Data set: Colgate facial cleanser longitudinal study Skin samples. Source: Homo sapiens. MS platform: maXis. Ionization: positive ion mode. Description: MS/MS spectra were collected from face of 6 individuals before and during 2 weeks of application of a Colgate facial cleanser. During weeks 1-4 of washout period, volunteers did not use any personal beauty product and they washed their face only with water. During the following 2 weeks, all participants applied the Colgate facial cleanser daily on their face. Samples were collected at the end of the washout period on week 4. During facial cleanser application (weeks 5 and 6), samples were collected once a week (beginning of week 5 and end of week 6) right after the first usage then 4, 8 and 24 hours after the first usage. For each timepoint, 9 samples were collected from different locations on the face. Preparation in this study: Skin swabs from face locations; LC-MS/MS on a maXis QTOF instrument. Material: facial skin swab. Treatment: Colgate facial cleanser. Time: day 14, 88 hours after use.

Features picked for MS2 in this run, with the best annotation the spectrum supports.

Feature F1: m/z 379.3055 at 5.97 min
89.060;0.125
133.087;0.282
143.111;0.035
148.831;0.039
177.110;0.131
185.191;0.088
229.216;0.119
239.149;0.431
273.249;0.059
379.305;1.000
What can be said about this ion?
Likely formula C20H42O6 ([M+H]+, ion C20H43O6+).
Peaks:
- 89.060 C4H9O2+
- 133.087 C6H13O3+
- 185.191 C12H25O+ (loss of C8H18O5)
- 229.216 C14H29O2+ (loss of C6H14O4)
- 239.149 C10H23O6+ (loss of C10H20)
- 379.305 precursor
Chance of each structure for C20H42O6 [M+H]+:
- 2-[2-[2-[2-(2-decoxyethoxy)ethoxy]ethoxy]ethoxy]ethanol, CCCCCCCCCCOCCOCCOCCOCCOCCO 0.52
- CCCCCCC(C)CCOCCOCCOCCOCCOCCO 0.04
- none of these 0.44

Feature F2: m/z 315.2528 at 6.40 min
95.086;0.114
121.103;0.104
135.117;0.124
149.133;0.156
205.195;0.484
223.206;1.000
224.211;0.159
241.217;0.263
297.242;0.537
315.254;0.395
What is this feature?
Ion formula C18H35O4+; adduct and structure open.
Peaks:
- 95.086 C7H11+
- 135.117 C10H15+ (loss of C8H20O4)
- 149.133 C11H17+ (loss of C7H18O4)
- 205.195 C15H25+ (loss of C3H10O4)
- 223.206 C15H27O+ (loss of C3H8O3)
- 241.217 C15H29O2+ (loss of C3H6O2)
- 297.242 C18H33O3+ (loss of H2O)
- 315.254 precursor

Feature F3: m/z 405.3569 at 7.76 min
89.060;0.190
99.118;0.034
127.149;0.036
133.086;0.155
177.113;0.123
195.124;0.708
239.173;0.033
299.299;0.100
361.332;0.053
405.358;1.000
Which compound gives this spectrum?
Ion formula C23H49O5+; adduct and structure open. Possibly formed in the source.
Peaks:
- 99.118 C7H15+
- 127.149 C9H19+
- 195.124 C8H19O5+
- 361.332 C21H45O4+ (loss of C2H4O)
- 405.358 precursor

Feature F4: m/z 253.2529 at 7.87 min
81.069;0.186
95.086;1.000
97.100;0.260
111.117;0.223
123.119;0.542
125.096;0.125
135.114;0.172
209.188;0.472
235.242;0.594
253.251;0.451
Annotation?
Ion formula C17H33O+; adduct and structure open.
Peaks:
- 81.069 C6H9+ (loss of C11H24O)
- 95.086 C7H11+ (loss of C10H22O)
- 97.100 C7H13+ (loss of C10H20O)
- 111.117 C8H15+ (loss of C9H18O)
- 125.096 C8H13O+ (loss of C9H20)
- 209.188 C14H25O+ (loss of C3H8)
- 235.242 C17H31+ (loss of H2O)
- 253.251 precursor
